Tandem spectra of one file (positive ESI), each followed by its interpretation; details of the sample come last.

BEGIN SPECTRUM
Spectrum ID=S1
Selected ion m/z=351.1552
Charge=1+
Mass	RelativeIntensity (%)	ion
170.0813	100	C8H12NO3+
182.0816	90	C9H12NO3+
194.0816	70	C10H12NO3+
81.0337	48	C5H5O+
84.0810	44	C5H10N+
166.0863	41	C9H12NO2+
120.0811	32	C8H10N+
70.0654	30	C4H8N+
148.0759	29	C9H10NO+
86.0965	28	C5H12N+
116.0707	25	C5H10NO2+
159.1130	23	C7H15N2O2+
72.0810	22	C4H10N+
124.0761	18	C7H10NO+
95.0491	17	C6H7O+
181.1703	17
152.0709	17	C8H10NO2+
290.1504	17
287.1389	16	C16H19N2O3+ loss of CH2O2 + H2O
139.0394	15	C7H7O3+
122.0603	14	C7H8NO+
178.0863	14	C10H12NO2+
351.1546	13	precursor
137.0602	13	C8H9O2+
108.0445	13	C6H6NO+
164.0705	13	C9H10NO2+
305.1495	12	C16H21N2O4+ loss of CH2O2
91.8883	11
END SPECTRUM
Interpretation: Level 4: C17H22N2O6 | [M+H]+. RT = 2.5 min

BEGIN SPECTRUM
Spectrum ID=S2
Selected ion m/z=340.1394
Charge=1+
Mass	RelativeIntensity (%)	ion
120.0810	100	C8H10N+
70.0654	34	C4H8N+
166.0865	33	C9H12NO2+
86.0966	29	C5H12N+
294.1335	23	C15H20NO5+ loss of CH2O2
84.0809	21	C5H10N+
139.0393	17	C7H7O3+
258.1131	16	C15H16NO3+ loss of CH6O4
276.1233	15	C15H18NO4+ loss of CH2O2 + H2O
72.0811	15	C4H10N+
322.1284	14	C16H20NO6+ loss of H2O
116.0709	13	C5H10NO2+
96.0445	13	C5H6NO+
81.0337	13	C5H5O+
114.0551	11	C5H8NO2+
180.0658	11	C9H10NO3+
137.0599	10	C8H9O2+
111.0443	10	C6H7O2+
137.0714	10
229.1549	10
83.0492	9	C5H7O+
121.0844	9
137.0233	8	C7H5O3+
262.1066	8
126.0553	7	C6H8NO2+
115.0869	7
131.0495	7	C9H7O+
200.1076	7	C13H14NO+
END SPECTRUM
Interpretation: C16H22NO7+; most likely C16H21NO7 as [M+H]+. No structure assigned. RT = 2.5 min.
Chance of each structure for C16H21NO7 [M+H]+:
O=C(O)C(Cc1ccccc1)NC(=O)C1(O)CC(O)C(O)C(O)C1 (in silico) (0.20)
none of these (0.80)

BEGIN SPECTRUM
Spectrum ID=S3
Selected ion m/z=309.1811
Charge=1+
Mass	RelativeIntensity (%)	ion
309.1809	100	precursor
96.0444	78	C5H6NO+
86.0965	26	C5H12N+
130.0866	16	C6H12NO2+
132.1022	13	C6H14NO2+
74.0239	11	C2H4NO2+
112.0758	8	C6H10NO+
57.0704	5	C4H9+
83.0493	5	C5H7O+
97.0479	4
263.1759	4	C15H23N2O2+ loss of CH2O2
139.0393	4	C7H7O3+
81.0337	4	C5H5O+
181.0498	3
123.0442	3
55.0548	3
69.0701	2
292.0970	2
168.1385	2
70.0655	2
163.0391	2
84.0809	2
251.0911	2
247.0966	1
136.0762	1
87.0999	1
263.0910	1
131.0899	1
END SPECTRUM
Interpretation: Ion formula probably C16H25N2O4+. Likely class: Carboxylic acids and derivatives. RT = 2.5 min

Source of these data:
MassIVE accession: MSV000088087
